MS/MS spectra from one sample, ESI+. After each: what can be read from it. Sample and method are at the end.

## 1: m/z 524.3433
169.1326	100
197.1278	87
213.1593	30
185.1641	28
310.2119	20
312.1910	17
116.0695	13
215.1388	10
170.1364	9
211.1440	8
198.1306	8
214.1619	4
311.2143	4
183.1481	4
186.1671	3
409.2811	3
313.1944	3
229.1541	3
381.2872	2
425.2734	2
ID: C26H46N5O6+; most likely C26H45N5O6 as [M+H]+. No structure assigned. Estimated probability 1.00. tR 271 s.
Assigned peaks: 312.1910 C15H26N3O4+; 310.2119 C16H28N3O3+; 215.1388 C10H19N2O3+; 213.1593 C11H21N2O2+; 211.1440 C11H19N2O2+; 197.1278 C10H17N2O2+; 185.1641 C10H21N2O+; 169.1326 C9H17N2O+; 116.0695 C5H10NO2+
Chance of each structure for C26H45N5O6 [M+H]+: 0.45 CC(C)CC(NC(=O)C(N)C(C)C)C(=O)N1CCCC1C(=O)NC(C(=O)N1CCCC1C(=O)O)C(C)C; 0.05 CCC(C)C(NC(=O)C(N)C(C)C)C(=O)N1CCCC1C(=O)NC(C(=O)N1CCCC1C(=O)O)C(C)C (in silico); 0.50 none of these

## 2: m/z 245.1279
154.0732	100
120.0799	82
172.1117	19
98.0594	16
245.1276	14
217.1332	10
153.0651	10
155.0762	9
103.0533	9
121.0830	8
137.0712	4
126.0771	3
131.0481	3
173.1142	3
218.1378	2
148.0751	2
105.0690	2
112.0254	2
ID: The ion is C14H17N2O2+. Likely class: Carboxylic acids and derivatives. Estimated probability 1.00. tR 316 s.
Assigned peaks: 245.1276 precursor; 217.1332 C13H17N2O+ (loss of CO); 172.1117 C12H14N+ (loss of C2H3NO2); 154.0732 C7H10N2O2+•; 153.0651 C7H9N2O2+ (loss of C7H8); 137.0712 C7H9N2O+; 120.0799 C8H10N+; 103.0533 C8H7+; 98.0594 C5H8NO+

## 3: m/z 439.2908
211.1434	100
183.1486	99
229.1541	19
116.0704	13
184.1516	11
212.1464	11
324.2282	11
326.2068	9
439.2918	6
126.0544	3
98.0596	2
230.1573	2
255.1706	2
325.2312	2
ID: C22H39N4O5+; most likely C22H38N4O5 as [M+H]+. No structure assigned. Estimated probability 0.97. tR 273 s.
Assigned peaks: 439.2918 precursor; 326.2068 C16H28N3O4+; 229.1541 C11H21N2O3+; 211.1434 C11H19N2O2+; 183.1486 C10H19N2O+; 116.0704 C5H10NO2+
Chance of each structure for C22H38N4O5 [M+H]+: 0.07 CC(C)CC(N)C(=O)N1CCCC1C(=O)NC(CC(C)C)C(=O)N1CCCC1C(=O)O (in silico); 0.04 CCC(C)C(N)C(=O)N1CCCC1C(=O)NC(CC(C)C)C(=O)N1CCCC1C(=O)O (in silico); 0.03 CCC(C)C(NC(=O)C1CCCN1C(=O)C(N)CC(C)C)C(=O)N1CCCC1C(=O)O (in silico); 0.86 none of these

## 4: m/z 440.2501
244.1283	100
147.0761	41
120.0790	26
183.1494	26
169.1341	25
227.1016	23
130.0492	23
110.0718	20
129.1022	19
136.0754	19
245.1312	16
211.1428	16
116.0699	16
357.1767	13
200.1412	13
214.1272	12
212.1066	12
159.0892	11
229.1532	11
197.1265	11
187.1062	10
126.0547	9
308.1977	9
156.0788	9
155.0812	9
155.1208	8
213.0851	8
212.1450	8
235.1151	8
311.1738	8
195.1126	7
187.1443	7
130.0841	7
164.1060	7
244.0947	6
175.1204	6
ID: C20H34N5O6+; most likely C20H33N5O6 as [M+H]+. No structure assigned. Estimated probability 0.92. tR 258 s.
Assigned peaks: 357.1767 C15H25N4O6+ (loss of C5H9N); 311.1738 C19H23N2O2+; 244.1283 C10H18N3O4+; 229.1532 C11H21N2O3+; 227.1016 C10H15N2O4+; 212.1066 C14H14NO+; 211.1428 C11H19N2O2+; 197.1265 C8H15N5O+•; 195.1126 C10H15N2O2+; 187.1062 C8H15N2O3+; 164.1060 C10H14NO+; 155.0812 C7H11N2O2+; 147.0761 C5H11N2O3+; 136.0754 C8H10NO+; 130.0492 C5H8NO3+; 129.1022 C6H13N2O+; 126.0547 C6H8NO2+; 116.0699 C5H10NO2+
Chance of each structure for C20H33N5O6 [M+H]+: 0.16 CC(C)C(NC(=O)C1CCCN1)C(=O)N1CCCC1C(=O)NC(CCC(N)=O)C(=O)O (in silico); 0.84 none of these

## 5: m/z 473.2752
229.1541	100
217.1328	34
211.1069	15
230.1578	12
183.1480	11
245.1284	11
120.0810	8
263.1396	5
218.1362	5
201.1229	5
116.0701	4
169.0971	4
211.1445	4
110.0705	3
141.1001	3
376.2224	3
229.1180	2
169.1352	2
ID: C25H37N4O5+; most likely C25H36N4O5 as [M+H]+. No structure assigned. Likely class: Polypeptides. Estimated probability 0.96. tR 287 s.
Assigned peaks: 245.1284 C14H17N2O2+; 229.1541 C11H21N2O3+; 217.1328 C13H17N2O+; 211.1069 C10H15N2O3+; 201.1229 C9H17N2O3+; 183.1480 C10H19N2O+; 120.0810 C8H10N+; 116.0701 C5H10NO2+
Chance of each structure for C25H36N4O5 [M+H]+: 0.19 CCC(C)C(NC(=O)C1CCCN1C(=O)C(Cc1ccccc1)NC(=O)C1CCCN1)C(=O)O (in silico); 0.03 CC(C)CC(NC(=O)C1CCCN1C(=O)C(Cc1ccccc1)NC(=O)C1CCCN1)C(=O)O (in silico); 0.78 none of these

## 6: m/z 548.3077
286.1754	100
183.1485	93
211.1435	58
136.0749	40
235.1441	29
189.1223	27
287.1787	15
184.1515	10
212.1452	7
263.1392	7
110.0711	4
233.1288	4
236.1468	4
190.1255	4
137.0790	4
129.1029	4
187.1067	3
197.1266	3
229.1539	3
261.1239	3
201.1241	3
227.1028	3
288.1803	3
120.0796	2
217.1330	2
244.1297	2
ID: The ion is C27H42N5O7+. Likely class: Polypeptides. Estimated probability 0.99. tR 258 s.
Assigned peaks: 286.1754 C13H24N3O4+; 211.1435 C11H19N2O2+; 189.1223 C8H17N2O3+; 183.1485 C10H19N2O+; 136.0749 C8H10NO+; 110.0711 C5H8N3+

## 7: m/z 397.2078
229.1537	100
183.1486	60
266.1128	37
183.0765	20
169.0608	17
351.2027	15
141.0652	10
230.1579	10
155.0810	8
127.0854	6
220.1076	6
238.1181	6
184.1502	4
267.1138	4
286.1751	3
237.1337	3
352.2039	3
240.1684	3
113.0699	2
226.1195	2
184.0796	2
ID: C18H29N4O6+; most likely C18H28N4O6 as [M+H]+. No structure assigned. Likely class: Polypeptides. Estimated probability 0.94. tR 288 s.
Assigned peaks: 266.1128 C12H16N3O4+; 238.1181 C11H16N3O3+; 229.1537 C11H21N2O3+; 220.1076 C11H14N3O2+; 183.1486 C10H19N2O+; 183.0765 C8H11N2O3+; 169.0608 C7H9N2O3+; 155.0810 C7H11N2O2+; 141.0652 C6H9N2O2+; 127.0854 C6H11N2O+
Chance of each structure for C18H28N4O6 [M+H]+: 0.18 CCC(C)C(NC(=O)C1CCCN1C(=O)CNC(=O)C1CCC(=O)N1)C(=O)O (in silico); 0.05 CC(C)CC(NC(=O)C1CCCN1C(=O)CNC(=O)C1CCC(=O)N1)C(=O)O (in silico); 0.77 none of these

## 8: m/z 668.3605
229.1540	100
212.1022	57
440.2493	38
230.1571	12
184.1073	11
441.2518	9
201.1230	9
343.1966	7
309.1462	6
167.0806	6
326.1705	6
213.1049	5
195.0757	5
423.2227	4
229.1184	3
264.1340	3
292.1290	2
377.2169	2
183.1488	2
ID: C30H50N7O10+; most likely C30H49N7O10 as [M+H]+. No structure assigned. Estimated probability 1.00. tR 274 s.
Assigned peaks: 440.2493 C20H34N5O6+; 423.2227 C20H31N4O6+; 343.1966 C15H27N4O5+; 309.1462 C20H21O3+; 229.1540 C11H21N2O3+; 212.1022 C9H14N3O3+; 201.1230 C9H17N2O3+; 195.0757 C9H11N2O3+; 184.1073 C8H14N3O2+; 167.0806 C8H11N2O2+

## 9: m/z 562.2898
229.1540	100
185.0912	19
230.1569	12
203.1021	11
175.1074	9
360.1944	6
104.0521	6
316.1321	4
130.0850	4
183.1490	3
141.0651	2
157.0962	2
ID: C24H44N5O8S+; most likely C24H43N5O8S as [M+H]+. No structure assigned. Estimated probability 0.91. tR 261 s.
Assigned peaks: 360.1944 C16H30N3O4S+; 229.1540 C11H21N2O3+; 203.1021 C8H15N2O4+; 185.0912 C8H13N2O3+; 175.1074 C7H15N2O3+; 104.0521 C4H10NS+

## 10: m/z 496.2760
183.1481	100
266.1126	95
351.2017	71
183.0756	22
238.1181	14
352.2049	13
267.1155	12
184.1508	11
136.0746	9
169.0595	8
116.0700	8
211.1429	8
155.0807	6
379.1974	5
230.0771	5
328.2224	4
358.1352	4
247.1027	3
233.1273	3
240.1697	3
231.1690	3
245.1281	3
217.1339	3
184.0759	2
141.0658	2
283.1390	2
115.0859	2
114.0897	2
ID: C23H38N5O7+; most likely C23H37N5O7 as [M+H]+. No structure assigned. Estimated probability 0.98. tR 307 s.
Assigned peaks: 358.1352 C13H20N5O7+; 351.2017 C17H27N4O4+; 328.2224 C16H30N3O4+; 266.1126 C12H16N3O4+; 238.1181 C11H16N3O3+; 211.1429 C11H19N2O2+; 183.1481 C10H19N2O+; 183.0756 C8H11N2O3+; 169.0595 C7H9N2O3+; 155.0807 C7H11N2O2+; 136.0746 C8H10NO+; 116.0700 C5H10NO2+
Chance of each structure for C23H37N5O7 [M+H]+: 0.08 CCC(C)C(NC(=O)C1CCCN1C(=O)CNC(=O)C1CCC(=O)N1)C(=O)NC(C(=O)O)C(C)C (in silico); 0.05 CC(C)CC(NC(=O)C1CCCN1C(=O)CNC(=O)C1CCC(=O)N1)C(=O)NC(C(=O)O)C(C)C (in silico); 0.87 none of these

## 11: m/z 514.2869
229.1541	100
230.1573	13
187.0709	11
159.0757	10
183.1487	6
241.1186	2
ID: The ion is C23H40N5O8+. Estimated probability 0.99. tR 281 s.
Assigned peaks: 229.1541 C11H21N2O3+; 187.0709 C7H11N2O4+; 183.1487 C10H19N2O+; 159.0757 C6H11N2O3+

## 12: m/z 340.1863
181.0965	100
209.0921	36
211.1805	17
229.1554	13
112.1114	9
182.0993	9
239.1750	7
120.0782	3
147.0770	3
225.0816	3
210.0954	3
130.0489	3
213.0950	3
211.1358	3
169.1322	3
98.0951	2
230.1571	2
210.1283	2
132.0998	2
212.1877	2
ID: C16H26N3O5+; most likely C16H25N3O5 as [M+H]+. No structure assigned. Estimated probability 0.91. tR 298 s.
Assigned peaks: 239.1750 C13H23N2O2+; 229.1554 C14H19N3+•; 209.0921 C10H13N2O3+; 181.0965 C9H13N2O2+; 112.1114 C7H14N+

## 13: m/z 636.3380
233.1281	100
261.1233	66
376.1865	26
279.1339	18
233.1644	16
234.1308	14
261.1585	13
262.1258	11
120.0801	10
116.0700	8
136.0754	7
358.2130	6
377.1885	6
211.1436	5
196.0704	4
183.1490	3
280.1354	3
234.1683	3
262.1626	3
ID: C34H46N5O7+; most likely C34H45N5O7 as [M+H]+. No structure assigned. Estimated probability 1.00. tR 284 s.
Assigned peaks: 279.1339 C14H19N2O4+; 261.1585 C15H21N2O2+; 261.1233 C14H17N2O3+; 233.1644 C14H21N2O+; 233.1281 C13H17N2O2+; 211.1436 C11H19N2O2+; 196.0704 C8H10N3O3+; 136.0754 C8H10NO+; 120.0801 C8H10N+; 116.0700 C5H10NO2+
Chance of each structure for C34H45N5O7 [M+H]+: 0.07 CCC(C)C(NC(=O)C(N)Cc1ccccc1)C(=O)N1CCCC1C(=O)NC(Cc1ccc(O)cc1)C(=O)N1CCCC1C(=O)O (in silico); 0.05 CC(C)CC(NC(=O)C(N)Cc1ccccc1)C(=O)N1CCCC1C(=O)NC(Cc1ccc(O)cc1)C(=O)N1CCCC1C(=O)O (in silico); 0.88 none of these

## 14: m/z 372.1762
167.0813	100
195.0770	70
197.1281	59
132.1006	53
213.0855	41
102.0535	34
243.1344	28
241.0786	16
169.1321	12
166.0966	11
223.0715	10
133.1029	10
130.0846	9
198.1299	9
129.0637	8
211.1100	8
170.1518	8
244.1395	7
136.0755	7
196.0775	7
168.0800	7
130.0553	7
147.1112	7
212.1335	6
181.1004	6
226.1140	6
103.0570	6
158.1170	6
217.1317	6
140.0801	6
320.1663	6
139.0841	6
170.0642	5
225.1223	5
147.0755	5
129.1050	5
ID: The ion is C16H26N3O7+. Estimated probability 0.92. tR 300 s.
Assigned peaks: 225.1223 C11H17N2O3+; 217.1317 C13H17N2O+; 213.0855 C9H13N2O4+; 211.1100 C15H15O+; 197.1281 C10H17N2O2+; 181.1004 C14H13+; 170.0642 C4H12NO6+; 169.1321 C9H17N2O+; 168.0800 C12H10N+; 167.0813 C8H11N2O2+; 166.0966 C8H12N3O+; 158.1170 C8H16NO2+; 147.1112 C6H15N2O2+; 147.0755 C5H11N2O3+; 136.0755 C8H10NO+; 132.1006 C6H14NO2+

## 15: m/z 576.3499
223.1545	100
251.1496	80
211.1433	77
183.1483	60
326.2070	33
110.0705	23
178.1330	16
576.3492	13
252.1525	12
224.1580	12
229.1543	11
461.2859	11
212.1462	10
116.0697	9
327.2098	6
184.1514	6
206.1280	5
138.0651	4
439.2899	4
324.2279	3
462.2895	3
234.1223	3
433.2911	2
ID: C28H46N7O6+; most likely C28H45N7O6 as [M+H]+. No structure assigned. Estimated probability 1.00. tR 255 s.
Assigned peaks: 576.3492 precursor; 439.2899 C22H39N4O5+; 251.1496 C12H19N4O2+; 229.1543 C11H21N2O3+; 223.1545 C11H19N4O+; 211.1433 C11H19N2O2+; 206.1280 C11H16N3O+; 183.1483 C10H19N2O+; 178.1330 C10H16N3+; 138.0651 C6H8N3O+; 116.0697 C5H10NO2+; 110.0705 C5H8N3+
Chance of each structure for C28H45N7O6 [M+H]+: 0.13 CC(C)CC(NC(=O)C1CCCN1C(=O)C(CC(C)C)NC(=O)C(N)Cc1cnc[nH]1)C(=O)N1CCCC1C(=O)O; 0.04 CCC(C)C(NC(=O)C1CCCN1C(=O)C(NC(=O)C(N)Cc1cnc[nH]1)C(C)CC)C(=O)N1CCCC1C(=O)O (in silico); 0.03 CCC(C)C(NC(=O)C(N)Cc1cnc[nH]1)C(=O)N1CCCC1C(=O)NC(CC(C)C)C(=O)N1CCCC1C(=O)O (in silico); 0.80 none of these

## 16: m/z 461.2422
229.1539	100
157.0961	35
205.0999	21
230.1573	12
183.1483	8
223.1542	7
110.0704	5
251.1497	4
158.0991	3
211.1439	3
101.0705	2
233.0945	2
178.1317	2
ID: The ion is C20H37N4O6S+. Likely class: Carboxylic acids and derivatives. Estimated probability 0.99. tR 259 s.
Assigned peaks: 229.1539 C11H21N2O3+; 223.1542 C11H19N4O+; 183.1483 C10H19N2O+; 157.0961 C7H13N2O2+; 110.0704 C5H8N3+

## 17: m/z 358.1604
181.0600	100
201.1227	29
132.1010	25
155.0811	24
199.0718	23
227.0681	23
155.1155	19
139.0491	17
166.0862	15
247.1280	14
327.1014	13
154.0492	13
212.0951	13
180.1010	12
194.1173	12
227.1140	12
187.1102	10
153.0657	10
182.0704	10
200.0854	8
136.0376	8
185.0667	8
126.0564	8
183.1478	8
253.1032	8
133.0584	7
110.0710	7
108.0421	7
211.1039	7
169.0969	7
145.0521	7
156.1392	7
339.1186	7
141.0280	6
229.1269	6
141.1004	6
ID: The ion is C15H24N3O7+. This ion alone may not settle the call. Estimated probability 0.96. tR 322 s.
Assigned peaks: 247.1280 C10H19N2O5+; 227.1140 C11H17NO4+•; 227.0681 C12H9N3O2+•; 201.1227 C9H17N2O3+; 194.1173 C11H16NO2+; 187.1102 C13H15O+; 183.1478 C10H19N2O+; 182.0704 C11H8N3+; 181.0600 C8H9N2O3+; 180.1010 C10H14NO2+; 169.0969 C8H13N2O2+; 166.0862 C9H12NO2+; 155.0811 C7H11N2O2+; 154.0492 C7H8NO3+; 153.0657 C7H9N2O2+; 141.0280 C5H5N2O3+; 139.0491 C6H7N2O2+; 132.1010 C6H14NO2+; 110.0710 C5H8N3+

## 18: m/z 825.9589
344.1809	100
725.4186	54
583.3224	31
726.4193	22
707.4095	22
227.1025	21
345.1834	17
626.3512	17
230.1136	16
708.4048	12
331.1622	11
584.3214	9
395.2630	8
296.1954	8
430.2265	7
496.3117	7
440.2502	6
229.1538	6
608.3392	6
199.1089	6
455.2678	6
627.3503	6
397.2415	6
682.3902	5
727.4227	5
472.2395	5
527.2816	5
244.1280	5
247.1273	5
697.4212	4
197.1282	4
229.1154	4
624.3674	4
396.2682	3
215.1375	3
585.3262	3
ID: Unknown. tR 312 s.

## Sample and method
Sample origin: Staphylococcus aureus
Instrument: maXis
Treatment: monoculture
Time: day 7
Strain: JE2
Medium: BHI broth, anaerobic
Material: culture supernatant
Extract: methanol-water (4:1)
Title: C.acnes and S.aureus BHI coculture
Keywords: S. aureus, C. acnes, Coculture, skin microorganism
